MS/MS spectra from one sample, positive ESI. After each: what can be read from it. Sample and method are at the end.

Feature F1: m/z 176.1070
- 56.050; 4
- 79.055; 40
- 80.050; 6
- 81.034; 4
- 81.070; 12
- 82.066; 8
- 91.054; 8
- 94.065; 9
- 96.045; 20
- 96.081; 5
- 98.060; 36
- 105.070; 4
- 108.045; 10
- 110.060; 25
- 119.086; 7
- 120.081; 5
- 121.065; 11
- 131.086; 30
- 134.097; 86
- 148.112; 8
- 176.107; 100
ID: Ion formula C11H14NO+; adduct and structure open. Elutes at 176 s.
Peak formulas, by exact mass: m/z 176.107 precursor; m/z 148.112 C10H14N+ (loss of CO); m/z 134.097 C9H12N+ (loss of C2H2O); m/z 131.086 C10H11+ (loss of CH3NO); m/z 121.065 C8H9O+ (loss of C3H5N); m/z 120.081 C8H10N+ (loss of C3H4O); m/z 119.086 C9H11+ (loss of C2H3NO); m/z 110.060 C6H8NO+ (loss of C5H6); m/z 108.045 C6H6NO+ (loss of C5H8); m/z 105.070 C8H9+ (loss of C3H5NO); m/z 98.060 C5H8NO+ (loss of C6H6); m/z 96.081 C6H10N+ (loss of C5H4O); m/z 96.045 C5H6NO+ (loss of C6H8); m/z 94.065 C6H8N+ (loss of C5H6O); m/z 91.054 C7H7+ (loss of C4H7NO); m/z 82.066 C5H8N+ (loss of C6H6O); m/z 81.070 C6H9+ (loss of C5H5NO); m/z 81.034 C5H5O+ (loss of C6H9N); m/z 80.050 C5H6N+ (loss of C6H8O); m/z 79.055 C6H7+ (loss of C5H7NO); m/z 56.050 C3H6N+

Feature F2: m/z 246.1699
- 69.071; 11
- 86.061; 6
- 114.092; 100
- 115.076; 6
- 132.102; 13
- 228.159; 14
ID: Ion formula C12H24NO4+; adduct and structure open. Elutes at 177 s.
Peak formulas, by exact mass: m/z 228.159 C12H22NO3+ (loss of H2O); m/z 132.102 C6H14NO2+; m/z 115.076 C6H11O2+; m/z 114.092 C6H12NO+; m/z 86.061 C4H8NO+; m/z 69.071 C5H9+

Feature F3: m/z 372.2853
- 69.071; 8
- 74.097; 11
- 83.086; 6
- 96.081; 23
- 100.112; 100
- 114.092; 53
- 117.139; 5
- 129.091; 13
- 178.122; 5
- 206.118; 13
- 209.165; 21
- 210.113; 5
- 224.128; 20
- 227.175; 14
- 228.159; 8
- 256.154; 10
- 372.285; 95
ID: Likely formula C19H37N3O4 ([M+H]+, ion C19H38N3O4+). Elutes at 177 s.
Peak formulas, by exact mass: m/z 372.285 precursor; m/z 256.154 C13H22NO4+; m/z 228.159 C12H22NO3+; m/z 227.175 C12H23N2O2+; m/z 209.165 C12H21N2O+; m/z 178.122 C11H16NO+; m/z 129.091 C7H13O2+; m/z 117.139 C6H17N2+; m/z 114.092 C6H12NO+; m/z 100.112 C6H14N+; m/z 96.081 C6H10N+; m/z 83.086 C6H11+; m/z 74.097 C4H12N+; m/z 69.071 C5H9+

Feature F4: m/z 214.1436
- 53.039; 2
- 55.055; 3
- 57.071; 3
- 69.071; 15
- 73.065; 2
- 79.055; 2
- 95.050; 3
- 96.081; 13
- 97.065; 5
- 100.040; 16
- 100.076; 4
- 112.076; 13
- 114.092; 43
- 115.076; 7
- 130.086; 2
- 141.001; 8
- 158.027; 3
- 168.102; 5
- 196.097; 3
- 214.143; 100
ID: Ion formula C11H20NO3+; adduct and structure open. Elutes at 180 s.
Peak formulas, by exact mass: m/z 214.143 precursor; m/z 168.102 C9H14NO2+ (loss of C2H6O); m/z 130.086 C6H12NO2+ (loss of C5H8O); m/z 115.076 C6H11O2+ (loss of C5H9NO); m/z 114.092 C6H12NO+; m/z 112.076 C6H10NO+; m/z 100.076 C5H10NO+; m/z 100.040 C4H6NO2+; m/z 97.065 C6H9O+; m/z 96.081 C6H10N+; m/z 95.050 C6H7O+; m/z 79.055 C6H7+; m/z 73.065 C4H9O+; m/z 69.071 C5H9+; m/z 57.071 C4H9+; m/z 55.055 C4H7+; m/z 53.039 C4H5+

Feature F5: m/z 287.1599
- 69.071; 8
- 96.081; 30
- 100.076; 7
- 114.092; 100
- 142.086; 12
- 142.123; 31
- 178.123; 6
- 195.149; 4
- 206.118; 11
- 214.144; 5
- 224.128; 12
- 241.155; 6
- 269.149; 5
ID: Ion formula C13H23N2O5+; adduct and structure open. Elutes at 182 s.
Peak formulas, by exact mass: m/z 241.155 C12H21N2O3+ (loss of CH2O2); m/z 224.128 C12H18NO3+ (loss of CH5NO2); m/z 214.144 C11H20NO3+ (loss of C2H3NO2); m/z 206.118 C12H16NO2+ (loss of CH7NO3); m/z 195.149 C11H19N2O+ (loss of C2H4O4); m/z 178.123 C11H16NO+; m/z 142.123 C8H16NO+; m/z 142.086 C7H12NO2+; m/z 114.092 C6H12NO+; m/z 100.076 C5H10NO+; m/z 96.081 C6H10N+; m/z 69.071 C5H9+

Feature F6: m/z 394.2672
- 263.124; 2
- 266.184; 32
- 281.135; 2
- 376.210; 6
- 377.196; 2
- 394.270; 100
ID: Likely formula C19H37N3O4 ([M+Na]+, ion C19H37N3NaO4+). Another ion of the same compound would help confirm this. Elutes at 182 s.
Peak formulas, by exact mass: m/z 394.270 precursor; m/z 266.184 C12H25N3NaO2+

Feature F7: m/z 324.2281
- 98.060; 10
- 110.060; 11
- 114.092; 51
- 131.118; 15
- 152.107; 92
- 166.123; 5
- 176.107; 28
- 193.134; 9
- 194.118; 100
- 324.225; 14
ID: Likely formula C17H29N3O3 ([M+H]+, ion C17H30N3O3+). Elutes at 184 s.
Peak formulas, by exact mass: m/z 194.118 C11H16NO2+; m/z 193.134 C11H17N2O+; m/z 176.107 C11H14NO+; m/z 166.123 C10H16NO+; m/z 152.107 C9H14NO+; m/z 131.118 C6H15N2O+; m/z 114.092 C6H12NO+; m/z 110.060 C6H8NO+; m/z 98.060 C5H8NO+

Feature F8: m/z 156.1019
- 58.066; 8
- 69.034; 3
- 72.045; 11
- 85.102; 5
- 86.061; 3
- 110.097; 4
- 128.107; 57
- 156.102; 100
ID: Ion formula C8H14NO2+; adduct and structure open. Elutes at 185 s.
Peak formulas, by exact mass: m/z 156.102 precursor; m/z 128.107 C7H14NO+ (loss of CO); m/z 110.097 C7H12N+ (loss of CH2O2); m/z 86.061 C4H8NO+ (loss of C4H6O); m/z 85.102 C6H13+ (loss of C2HNO2); m/z 72.045 C3H6NO+ (loss of C5H8O); m/z 69.034 C4H5O+ (loss of C4H9NO); m/z 58.066 C3H8N+ (loss of C5H6O2)

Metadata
Source given for the study: environmental samples
MS platform: Q Exactive HF
Preparation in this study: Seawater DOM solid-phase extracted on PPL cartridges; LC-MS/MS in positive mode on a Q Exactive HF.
Material: seawater dissolved organic matter
Extract: PPL solid-phase extraction
Method: LC-MS/MS positive mode, Q Exactive HF
Setting: incubation experiment E1
Study: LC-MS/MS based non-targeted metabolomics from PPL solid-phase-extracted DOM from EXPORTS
Tags: DOM, LC-MS/MS
